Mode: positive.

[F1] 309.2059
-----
(67.0545, 62) <C5H7+>
(69.0701, 73) <C5H9+>
(81.0700, 100) <C6H9+>
(83.0856, 61) <C6H11+>
(93.0699, 98) <C7H9+>
(95.0855, 76) <C7H11+>
(105.0699, 69) <C8H9+>
(107.0855, 68) <C8H11+>
(131.0857, 88) <C10H11+>
(145.1013, 79) <C11H13+>
(153.0910, 76) <C9H13O2+>
(195.1200, 74)
(223.1480, 69) <C17H19+>
(237.1637, 62) <C18H21+>
(250.1350, 87)
(265.1575, 74)
(268.1450, 64)
(291.1945, 92) <C18H27O3+>
-----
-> The ion is C18H29O4+. Confidence 1.00. RT = 3.2 min.
Possible structures for C18H28O4 [M+H]+ (probability): 9-A1-PhytoP, CCC1C=CC(=O)C1C=CC(O)CCCCCCCC(=O)O 0.06; CCC1OC(=O)CCCCC=CCC(O)C2C3C(O)CC1C23 0.04; none of these 0.90

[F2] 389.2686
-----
(71.0858, 19) <C5H11+>
(81.0699, 16) <C6H9+>
(93.0698, 16) <C7H9+>
(95.0855, 19) <C7H11+>
(107.0855, 20) <C8H11+>
(109.1012, 18) <C8H13+>
(119.0858, 15) <C9H11+>
(135.1170, 15) <C10H15+>
(145.1012, 18) <C11H13+>
(147.1169, 21) <C11H15+>
(149.0234, 100) <C8H5O3+>
(159.1167, 27) <C12H15+>
(161.1324, 17) <C12H17+>
(167.1066, 18) <C10H15O2+>
(335.2365, 20) <C24H31O+>
(353.2473, 69) <C24H33O2+>
(354.2508, 24)
(371.2577, 31) <C24H35O3+>
-----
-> The ion is C24H37O4+. Confidence 1.00. RT = 3.1 min

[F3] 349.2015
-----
(81.0700, 31) <C6H9+>
(95.0855, 31) <C7H11+>
(107.0867, 28)
(109.1012, 25) <C8H13+>
(131.0704, 27) <C6H11O3+>
(147.1168, 26) <C11H15+>
(224.0915, 40)
(225.1635, 36) <C17H21+>
(243.1738, 44) <C17H23O+>
(263.1636, 45) <C16H23O3+>
(267.1738, 46) <C19H23O+>
(273.1224, 31)
(285.1842, 65) <C19H25O2+>
(289.1788, 75) <C18H25O3+>
(303.1944, 99) <C19H27O3+>
(313.1838, 33)
(331.1900, 90) <C20H27O4+>
(349.2005, 100) <C20H29O5+ (precursor)>
-----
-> The ion is C20H29O5+. Confidence 1.00. RT = 3.1 min

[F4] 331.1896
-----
(95.0854, 5) <C7H11+>
(107.0855, 23) <C8H11+>
(133.1012, 6) <C10H13+>
(145.1013, 7) <C11H13+>
(147.0805, 100) <C10H11O+>
(148.0840, 13)
(153.0910, 5) <C9H13O2+>
(161.0960, 10) <C11H13O+>
(173.0961, 12) <C12H13O+>
(187.1118, 7) <C13H15O+>
(211.1118, 10) <C15H15O+>
(225.1273, 6) <C16H17O+>
(251.1788, 5) <C19H23+>
(267.1737, 37) <C19H23O+>
(268.1772, 10)
(313.1790, 21) <C20H25O3+>
(314.1823, 6)
(331.1899, 18) <C20H27O4+ (precursor)>
-----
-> The ion is C20H27O4+. Confidence 1.00. RT = 3.1 min

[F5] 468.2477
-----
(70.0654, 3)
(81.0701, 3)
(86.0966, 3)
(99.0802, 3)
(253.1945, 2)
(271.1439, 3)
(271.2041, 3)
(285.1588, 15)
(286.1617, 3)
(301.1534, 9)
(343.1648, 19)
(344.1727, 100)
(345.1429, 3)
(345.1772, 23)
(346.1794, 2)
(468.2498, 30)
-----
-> Not annotated. RT = 3.1 min

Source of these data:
Species: Mus musculus
MS platform: Q-Exactive
Preparation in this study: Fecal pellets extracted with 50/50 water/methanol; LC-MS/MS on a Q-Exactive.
Extract: 50/50 water/methanol
Cage: 8
Latitude and longitude as deposited: 32.84 N, 117.26 W
Treatment: room air control
Genotype: LDLR knockout
Material: feces
Setting: On counter
Time: collection 12
Medium: high-fat diet
Dose: 6 weeks
Study: Mouse Fecal Metabolites
Tags: Mouse, Fecal, Feces
Repository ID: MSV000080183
